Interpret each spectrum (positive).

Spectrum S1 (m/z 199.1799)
58.066 (11) "C3H8N+"; 69.071 (8) "C5H9+"; 72.045 (12) "C3H6NO+"; 74.097 (100) "C4H12N+"; 81.071 (8) "C6H9+"; 83.086 (9) "C6H11+"; 93.070 (6) "C7H9+"; 95.086 (5) "C7H11+"; 97.065 (4) "C6H9O+"; 100.076 (31) "C5H10NO+ (C6H13N lost)"; 106.964 (4); 107.086 (6) "C8H11+ (C3H12N2O lost)"; 111.118 (6) "C8H15+ (C3H8N2O lost)"; 121.101 (5) "C9H13+ (C2H10N2O lost)"; 140.144 (11) "C9H18N+ (C2H5NO lost)"; 152.970 (4); 163.148 (5); 199.181 (68) "C11H23N2O+ precursor"
Interpretation: C11H23N2O+; most likely C11H22N2O as [M+H]+. No structure assigned. Estimated probability 0.94. Observed at 296 s. Energy setting: 30.
Chance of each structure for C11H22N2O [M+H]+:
- 17% 3-cyclohexyl-1,1-diethylurea, CCN(CC)C(=O)NC1CCCCC1
- 83% something else

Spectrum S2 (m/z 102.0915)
55.055 (9) "C4H7+ (CH5NO lost)"; 56.050 (12) "C3H6N+ (C2H6O lost)"; 57.071 (19) "C4H9+ (CH3NO lost)"; 58.066 (56) "C3H8N+ (C2H4O lost)"; 60.045 (19) "C2H6NO+ (C3H6 lost)"; 72.082 (16) "C4H10N+ (CH2O lost)"; 74.097 (100) "C4H12N+ (CO lost)"; 84.045 (9); 85.029 (57); 87.069 (12)
Interpretation: The ion is C5H12NO+. Estimated probability 0.93. Observed at 298 s. Energy setting: 30.

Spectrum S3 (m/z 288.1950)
70.929 (13); 95.050 (8) "C6H7O+"; 107.049 (19) "C7H7O+"; 119.086 (100) "C9H11+"; 120.089 (6); 135.080 (33) "C9H11O+"; 165.054 (5)
Interpretation: C18H26NO2+; most likely C18H22O2 as [M+NH4]+. No structure assigned. Class: Benzene and substituted derivatives. Estimated probability 0.98. Observed at 299 s. Energy setting: 30.
Chance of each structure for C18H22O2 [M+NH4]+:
- 10% Dicumyl peroxide, CC(C)(OOC(C)(C)c1ccccc1)c1ccccc1
- 90% something else

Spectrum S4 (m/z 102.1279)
55.055 (1) "C4H7+ (C2H9N lost)"; 56.050 (2); 57.071 (2) "C4H9+ (C2H7N lost)"; 58.066 (7) "C3H8N+ (C3H8 lost)"; 60.045 (3); 72.082 (3) "C4H10N+ (C2H6 lost)"; 74.097 (16) "C4H12N+ (C2H4 lost)"; 84.045 (1); 85.029 (7); 87.069 (2); 102.128 (100) "C6H16N+ precursor"
Interpretation: C6H16N+; most likely C6H15N as [M+H]+. No structure assigned. Class: Organonitrogen compounds. Estimated probability 0.98. Observed at 303 s. Energy setting: 30.
Chance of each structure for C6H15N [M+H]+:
- 52% Triethylamine, CCN(CC)CC
- 5% hexylamine, CCCCCCN
- 43% something else

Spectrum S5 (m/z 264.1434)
61.041 (10); 103.039 (24) "C4H7O3+"; 113.992 (11); 117.090 (12) "C6H13O2+"; 122.071 (15); 127.076 (27) "C7H11O2+"; 130.066 (13); 145.086 (28) "C7H13O3+"; 169.086 (100) "C9H13O3+ (C2H9NO3 lost)"; 177.129 (19); 183.102 (33) "C10H15O3+ (CH7NO3 lost)"; 200.928 (11); 208.000 (10); 211.096 (18)
Interpretation: C11H22NO6+; most likely C11H18O6 as [M+NH4]+. No structure assigned. Estimated probability 0.91. Observed at 306 s. Energy setting: 30.

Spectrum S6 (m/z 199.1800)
58.066 (14) "C3H8N+"; 69.071 (9) "C5H9+"; 72.045 (13) "C3H6NO+"; 74.097 (100) "C4H12N+"; 81.071 (5) "C6H9+"; 83.086 (6) "C6H11+"; 95.086 (4) "C7H11+"; 100.076 (41) "C5H10NO+ (C6H13N lost)"; 107.086 (5) "C8H11+ (C3H12N2O lost)"; 111.118 (6) "C8H15+ (C3H8N2O lost)"; 121.101 (4) "C9H13+ (C2H10N2O lost)"; 140.144 (8) "C9H18N+ (C2H5NO lost)"; 163.148 (4); 182.192 (4); 199.181 (67) "C11H23N2O+ precursor"
Interpretation: C11H23N2O+; most likely C11H22N2O as [M+H]+. No structure assigned. Class: Organic carbonic acids and derivatives. Estimated probability 0.94. Observed at 306 s. Energy setting: 30.
Chance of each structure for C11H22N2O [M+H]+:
- 17% 3-cyclohexyl-1,1-diethylurea, CCN(CC)C(=O)NC1CCCCC1
- 83% something else

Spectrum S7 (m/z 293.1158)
102.038 (9) "C4H8NS+"; 118.087 (4) "C5H12NO2+"; 120.081 (5) "C8H10N+"; 130.066 (5) "C9H8N+"; 131.017 (4) "C5H7O2S+"; 148.043 (100) "C5H10NO2S+"; 149.023 (8) "C8H5O3+"; 166.087 (7) "C9H12NO2+"; 231.114 (5); 247.112 (18) "C10H19N2O3S+ (CH2O2 lost)"; 276.136 (9); 293.117 (4) "C11H21N2O5S+ precursor"
Interpretation: C11H21N2O5S+; most likely C11H20N2O5S as [M+H]+. No structure assigned. Class: Carboxylic acids and derivatives. Estimated probability 0.95. Observed at 306 s. Energy setting: 30.

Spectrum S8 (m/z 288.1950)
54.043 (4); 72.051 (6); 91.055 (6) "C7H7+"; 95.050 (9) "C6H7O+"; 107.050 (22) "C7H7O+"; 119.086 (100) "C9H11+"; 135.080 (28) "C9H11O+"; 155.045 (8); 185.183 (4); 224.818 (4); 243.170 (5); 261.053 (9)
Interpretation: C18H26NO2+; most likely C18H22O2 as [M+NH4]+. No structure assigned. Class: Benzene and substituted derivatives. Estimated probability 0.96. Observed at 309 s. Energy setting: 30.
Chance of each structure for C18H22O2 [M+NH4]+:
- 10% Dicumyl peroxide, CC(C)(OOC(C)(C)c1ccccc1)c1ccccc1
- 90% something else

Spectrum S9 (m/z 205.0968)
144.080 (5) "C10H10N+ (CH3NO2 lost)"; 146.060 (36) "C9H8NO+ (C2H5NO lost)"; 159.091 (5); 188.070 (100) "C11H10NO2+ (NH3 lost)"; 189.075 (7)
Interpretation: [M+H]+, C11H12N2O2, NC(Cc1c[nH]c2ccccc12)C(=O)O, Tryptophan [level 2] The isomer O=C(O)CNCc1c[nH]c2ccccc12 fits about as well. Observed at 311 s. Energy setting: 30.

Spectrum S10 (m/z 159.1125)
72.045 (100) "C3H6NO+ (C4H9NO lost)"; 114.055 (48) "C5H8NO2+ (C2H7N lost)"; 159.112 (28) "C7H15N2O2+ precursor"
Interpretation: The ion is C7H15N2O2+. May be an in-source fragment. Estimated probability 0.99. Observed at 311 s. Energy setting: 30.

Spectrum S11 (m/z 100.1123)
55.055 (70) "C4H7+ (C2H7N lost)"; 56.050 (15) "C3H6N+ (C3H8 lost)"; 58.030 (33); 59.050 (12); 69.034 (18); 71.050 (11); 72.045 (19); 82.066 (15); 83.086 (100) "C6H11+ (NH3 lost)"
Interpretation: C6H14N+; most likely C6H13N as [M+H]+. No structure assigned. Estimated probability 0.95. Observed at 312 s. Energy setting: 30.
Chance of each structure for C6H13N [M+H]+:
- 27% Cyclohexylamine, NC1CCCCC1
- 73% something else

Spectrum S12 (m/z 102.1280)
56.051 (1); 57.071 (2) "C4H9+ (C2H7N lost)"; 58.066 (7) "C3H8N+ (C3H8 lost)"; 60.045 (3); 72.082 (3) "C4H10N+ (C2H6 lost)"; 74.097 (15) "C4H12N+ (C2H4 lost)"; 84.045 (1); 85.029 (8); 87.068 (1); 102.128 (100) "C6H16N+ precursor"
Interpretation: C6H16N+; most likely C6H15N as [M+H]+. No structure assigned. Estimated probability 0.98. Observed at 313 s. Energy setting: 30.
Chance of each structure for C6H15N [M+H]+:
- 52% Triethylamine, CCN(CC)CC
- 5% hexylamine, CCCCCCN
- 43% something else

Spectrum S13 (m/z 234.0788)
84.081 (13) "C5H10N+"; 86.097 (26) "C5H12N+"; 105.001 (6) "C3H5O2S+"; 111.044 (5) "C6H7O2+"; 113.060 (4) "C6H9O2+"; 130.087 (18) "C6H12NO2+"; 142.069 (6) "C7H12NS+ (C2H4O4 lost)"; 179.106 (4); 188.075 (100) "C8H14NO2S+ (CH2O2 lost)"; 189.077 (4); 199.098 (6); 234.078 (7) "C9H16NO4S+ precursor"
Interpretation: C9H16NO4S+; most likely C9H15NO4S as [M+H]+. No structure assigned. Class: Carboxylic acids and derivatives. Estimated probability 0.98. Observed at 315 s. Energy setting: 30.
Chance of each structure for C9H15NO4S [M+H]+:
- 15% CC(C)CC1(C(=O)O)NC(C(=O)O)CS1 (in silico)
- 85% something else

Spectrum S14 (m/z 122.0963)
79.055 (3) "C6H7+ (C2H5N lost)"; 80.050 (7) "C5H6N+ (C3H6 lost)"; 81.071 (1) "C6H9+ (C2H3N lost)"; 84.960 (1); 90.904 (2); 94.066 (3) "C6H8N+ (C2H4 lost)"; 95.049 (2); 96.045 (2); 122.097 (100) "C8H12N+ precursor"
Interpretation: The ion is C8H12N+. Estimated probability 0.95. Observed at 317 s. Energy setting: 30.
Chance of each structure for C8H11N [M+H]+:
- 44% 2,4,6-Trimethylpyridine, Cc1cc(C)nc(C)c1
- 56% something else

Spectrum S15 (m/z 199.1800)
58.066 (9) "C3H8N+"; 69.071 (10) "C5H9+"; 71.050 (5) "C4H7O+"; 72.045 (10) "C3H6NO+"; 74.097 (100) "C4H12N+"; 81.071 (4) "C6H9+"; 83.086 (8) "C6H11+"; 93.071 (5) "C7H9+"; 95.086 (5) "C7H11+"; 97.065 (5) "C6H9O+"; 100.076 (40) "C5H10NO+ (C6H13N lost)"; 106.964 (6); 111.118 (4) "C8H15+ (C3H8N2O lost)"; 139.075 (4); 140.144 (6) "C9H18N+ (C2H5NO lost)"; 180.175 (4); 182.189 (6); 199.181 (62) "C11H23N2O+ precursor"
Interpretation: C11H23N2O+; most likely C11H22N2O as [M+H]+. No structure assigned. Class: Organic carbonic acids and derivatives. Estimated probability 0.93. Observed at 317 s. Energy setting: 30.
Chance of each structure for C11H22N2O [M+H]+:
- 16% 3-cyclohexyl-1,1-diethylurea, CCN(CC)C(=O)NC1CCCCC1
- 84% something else

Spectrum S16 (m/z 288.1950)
95.050 (8) "C6H7O+"; 107.050 (21) "C7H7O+"; 119.086 (100) "C9H11+"; 120.090 (4); 135.080 (35) "C9H11O+"
Interpretation: C18H26NO2+; most likely C18H22O2 as [M+NH4]+. No structure assigned. Class: Benzene and substituted derivatives. Estimated probability 0.98. Observed at 320 s. Energy setting: 30.
Chance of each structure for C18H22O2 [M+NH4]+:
- 10% Dicumyl peroxide, CC(C)(OOC(C)(C)c1ccccc1)c1ccccc1
- 90% something else

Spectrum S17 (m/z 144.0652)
58.944 (6); 84.045 (8) "C4H6NO+ (C2H4O2 lost)"; 98.061 (96) "C5H8NO+ (CH2O2 lost)"; 99.044 (9) "C5H7O2+ (CH3NO lost)"; 116.972 (9); 137.038 (7); 144.065 (100) "C6H10NO3+ precursor"
Interpretation: The ion is C6H10NO3+. Class: Carboxylic acids and derivatives. May be an in-source fragment. Estimated probability 1.00. Observed at 320 s. Energy setting: 30.

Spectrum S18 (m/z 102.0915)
56.050 (11) "C3H6N+ (C2H6O lost)"; 57.071 (19) "C4H9+ (CH3NO lost)"; 58.066 (47) "C3H8N+ (C2H4O lost)"; 59.050 (5) "C3H7O+ (C2H5N lost)"; 60.045 (15) "C2H6NO+ (C3H6 lost)"; 72.082 (16) "C4H10N+ (CH2O lost)"; 74.097 (100) "C4H12N+ (CO lost)"; 84.081 (9) "C5H10N+ (H2O lost)"; 85.029 (43); 87.069 (8)
Interpretation: The ion is C5H12NO+. Estimated probability 0.93. Observed at 323 s. Energy setting: 30.

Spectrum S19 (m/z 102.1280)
56.050 (2); 57.071 (3) "C4H9+ (C2H7N lost)"; 58.066 (7) "C3H8N+ (C3H8 lost)"; 60.045 (2); 72.082 (3) "C4H10N+ (C2H6 lost)"; 74.097 (15) "C4H12N+ (C2H4 lost)"; 84.045 (1); 85.029 (5); 87.068 (2); 102.128 (100) "C6H16N+ precursor"
Interpretation: C6H16N+; most likely C6H15N as [M+H]+. No structure assigned. Class: Organonitrogen compounds. Estimated probability 0.97. Observed at 324 s. Energy setting: 30.
Chance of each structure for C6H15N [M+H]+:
- 51% Triethylamine, CCN(CC)CC
- 5% hexylamine, CCCCCCN
- 44% something else

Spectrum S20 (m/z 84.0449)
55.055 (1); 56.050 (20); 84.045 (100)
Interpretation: Not annotated. Observed at 325 s. Energy setting: 30.

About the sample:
Species: Homo sapiens
Instrument: Agilent 6545 QTOF
Preparation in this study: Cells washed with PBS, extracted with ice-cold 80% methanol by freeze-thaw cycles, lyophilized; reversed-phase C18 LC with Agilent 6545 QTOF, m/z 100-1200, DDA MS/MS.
Sample metadata: strain: MDA-MB-231; genotype: control (empty vector); extract: 80% methanol; material: breast cancer cells; chromatography: Reversed phase; Agilent InfityLab Poroshell 120 SB-C18 (100 x 2.1mm, 2.7um)
Dataset: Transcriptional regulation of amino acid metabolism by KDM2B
